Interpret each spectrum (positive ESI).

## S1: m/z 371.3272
81.0694 19 <C6H9+>
95.0837 11
98.9861 8
109.1031 7
204.9215 9
211.2095 7
226.0954 7
235.9995 10
265.1279 8
268.2635 100 <C17H34NO+>
269.2657 31
269.3066 7
270.2731 7
274.1069 8
295.1578 10
296.1319 7
313.2154 9
324.3190 14
The ion is C21H43N2O3+. RT = 367 s

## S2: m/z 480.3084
93.0717 9
95.0857 8 <C7H11+>
99.0909 8
109.1039 10
111.1178 10 <C8H15+>
121.1011 8 <C9H13+>
135.1147 16
135.1343 7
140.0719 8
149.1311 21
178.1697 7
216.0556 7
296.7890 8
308.2936 24 <C20H38NO+>
339.2895 100 <C21H39O3+>
339.3650 8
340.2893 41
427.1673 7
LPE 18:1, C23H46NO7P, [M+H]+; lysophosphatidylethanolamine by its class-specific fragments. RT = 406 s

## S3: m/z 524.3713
104.1072 23 <C5H14NO+>
105.1110 9
106.1111 9
107.0860 8 <C8H11+>
124.9979 17
140.0781 8
173.0193 8
177.1117 8
184.0725 100 <C5H15NO4P+>
186.0741 9
267.9804 9
269.1043 11
341.3154 7
387.1720 8
389.2385 8
469.2285 9
489.9605 8
524.3647 8
LPC 18:0, C26H54NO7P, [M+H]+; lysophosphatidylcholine by its class-specific fragments. RT = 457 s

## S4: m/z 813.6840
93.0688 11
120.9640 17
164.0144 15
173.1317 10 <C13H17+>
184.0736 100 <C5H15NO4P+>
199.1518 10
269.2249 12 <C20H29+>
343.2282 10
477.3571 10
671.5081 25 <C37H72N2O6P+>
672.5140 14
674.5493 13 <C38H77NO6P+>
675.5342 51
676.5377 22
689.5211 12
691.1245 10
770.5034 11
810.5020 15
Level 3: SM 42:2;O2 | C47H93N2O6P | [M+H]+. RT = 502 s

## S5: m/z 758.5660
77.0398 11
85.1047 9
117.0711 14
117.9632 10
184.0722 100 <C5H15NO4P+>
185.0772 14
307.1929 10 <C21H25NO+•>
309.2100 9
341.2712 9
354.2780 15
385.2739 25 <C25H37O3+>
409.2121 10 <C22H34O5P+>
410.2140 10
463.3455 10
505.3470 9
587.2917 9
620.4832 10
623.5002 61
Level 3: PC 34:2 | C42H80NO8P | [M+H]+. RT = 525 s

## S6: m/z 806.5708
184.0741 100 <C5H15NO4P+>
185.0761 21
385.2729 5
621.4811 5
623.5037 11
624.5103 6
806.5707 14 <C46H81NO8P+ precursor>
PC 38:6, C46H80NO8P, [M+H]+; phosphatidylcholine by its class-specific fragments. RT = 586 s

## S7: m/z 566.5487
252.2655 18
264.2679 100 <C18H34N+>
265.2706 19
282.2777 19 <C18H36NO+>
283.2786 5
549.5441 5
[M+H]+ of Cer 18:1;O2/18:0, C36H71NO3 (rule-based lipid annotation). RT = 672 s

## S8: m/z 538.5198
88.0750 8 <C4H10NO+>
95.0856 9 <C7H11+>
149.0271 9
165.1618 9
236.2371 18 <C16H30N+>
252.2693 11 <C17H34N+>
256.2645 13 <C16H34NO+>
264.2679 100 <C18H34N+>
265.2652 19
282.2788 36 <C18H36NO+>
283.2809 8
284.3003 8
481.2697 8
499.2622 9
501.9441 8
502.5099 8
520.5241 8
536.6115 8
ceramide; Cer 18:1;O2/16:0; C34H67NO3; [M+H]+. RT = 761 s

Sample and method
Species: Mus musculus
Acquired on: maXis
Preparation in this study: Tissue and swab extracts in ethanol-water (9:1) or methanol-water (1:1) with sulfa drug internal standards; reverse phase C18 LC-MS, ESI positive, maXis impact HD QTOF.
Method: extraction methanol-water (1:1); C18 positive ESI
Health: healthy
Sex: female
Genotype: specific pathogen free
Extract: methanol-water (1:1)
Dataset: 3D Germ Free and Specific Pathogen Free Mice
Keywords: mouse
MassIVE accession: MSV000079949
